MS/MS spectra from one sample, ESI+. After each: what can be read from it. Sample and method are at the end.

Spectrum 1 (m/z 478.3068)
69.070=22 [C5H9+]
182.096=6 [C13H12N+]
194.096=13 [C14H12N+]
196.112=31 [C14H14N+]
208.112=5 [C15H14N+]
209.119=7
210.128=25 [C15H16N+]
214.123=30 [C14H16NO+]
227.130=23 [C15H17NO+•]
249.152=6
282.185=25 [C19H24NO+]
338.186=33 [C20H24N3O2+]
350.248=28 [C24H32NO+]
354.181=54 [C20H24N3O3+]
392.229=7
406.248=44
410.239=8
422.244=100 [C25H32N3O3+ loss of C4H8]
460.294=26
478.306=98 [C29H40N3O3+ (precursor)]
Ion C29H40N3O3+, likely [M+H]+ of C29H39N3O3; structure open. Retention 17.9 min.

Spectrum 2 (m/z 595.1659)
112.899=4
121.028=22 [C7H5O2+]
189.018=4
195.029=5 [C9H7O5+]
205.218=4
294.053=7
295.060=37 [C17H11O5+]
307.060=18 [C18H11O5+]
309.077=5 [C18H13O5+]
320.068=4
321.075=18
322.085=6
325.071=18 [C18H13O6+]
337.068=8
355.082=5 [C19H15O7+]
379.082=16
409.093=19
421.094=8
427.105=21
439.103=15
457.113=89 [C23H21O10+]
475.121=22
481.113=20 [C25H21O10+]
499.122=15
500.848=4
505.113=5 [C27H21O10+ loss of H10O5]
511.124=14 [C26H23O11+ loss of CH8O4]
523.122=20
529.133=4
541.136=27 [C27H25O12+ loss of 3 H2O]
559.145=33 [C27H27O13+ loss of 2 H2O]
577.156=62 [C27H29O14+ loss of H2O]
595.166=100 [C27H31O15+ (precursor)]
The ion is C27H31O15+. Retention 7.6 min.

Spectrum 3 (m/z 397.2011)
91.054=12 [C7H7+]
119.086=100 [C9H11+]
397.202=33 [C24H29O5+ (precursor)]
The ion is C24H29O5+. Retention 17.4 min.

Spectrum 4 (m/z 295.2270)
55.018=8 [C3H3O+]
55.055=23 [C4H7+]
57.070=16 [C4H9+]
67.054=37 [C5H7+]
69.070=7 [C5H9+]
79.054=14 [C6H7+]
81.070=26 [C6H9+]
83.049=7
83.086=6 [C6H11+]
85.029=8
91.054=17 [C7H7+]
93.070=16 [C7H9+]
95.086=18 [C7H11+]
97.101=5 [C7H13+]
105.070=8 [C8H9+]
107.086=8 [C8H11+]
109.101=6 [C8H13+]
119.086=6 [C9H11+]
121.101=5 [C9H13+]
125.097=6 [C8H13O+]
133.065=6
133.101=6 [C10H13+]
139.112=4 [C9H15O+]
149.133=6 [C11H17+]
189.112=15
193.124=5
221.117=30
239.127=13
259.206=8 [C18H27O+ loss of 2 H2O]
277.186=5
277.217=100 [C18H29O2+ loss of H2O]
295.227=59 [C18H31O3+ (precursor)]
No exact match. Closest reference: FA 18:2;O3 ([M+H-2H2O]+ 293.2111), shifted by +2.0157 (+H2). Ion formula C18H31O3+. Treat the relationship as a lead only. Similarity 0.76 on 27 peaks. Retention 17.5 min.

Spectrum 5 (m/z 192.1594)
51.902=4
59.050=8 [C3H7O+]
98.097=32 [C6H12N+ loss of C3H10O3]
98.102=5
158.838=5
174.149=38 [C9H20NO2+ loss of H2O]
192.160=100 [C9H22NO3+ (precursor)]
The ion is C9H22NO3+. Retention 2.2 min.
Chance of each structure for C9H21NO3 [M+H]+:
- Triisopropanolamine, CC(O)CN(CC(C)O)CC(C)O (0.21)
- not listed (0.79)

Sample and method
Sample origin: Camellia sinensis
Instrument: Thermo Q-Exactive Focus
Material: dark tea leaves
Time: 2 years storage
Treatment: Fuzhuan brick tea
Factory: Hunan Baishaxi Tea Factory Co. Ltd
Data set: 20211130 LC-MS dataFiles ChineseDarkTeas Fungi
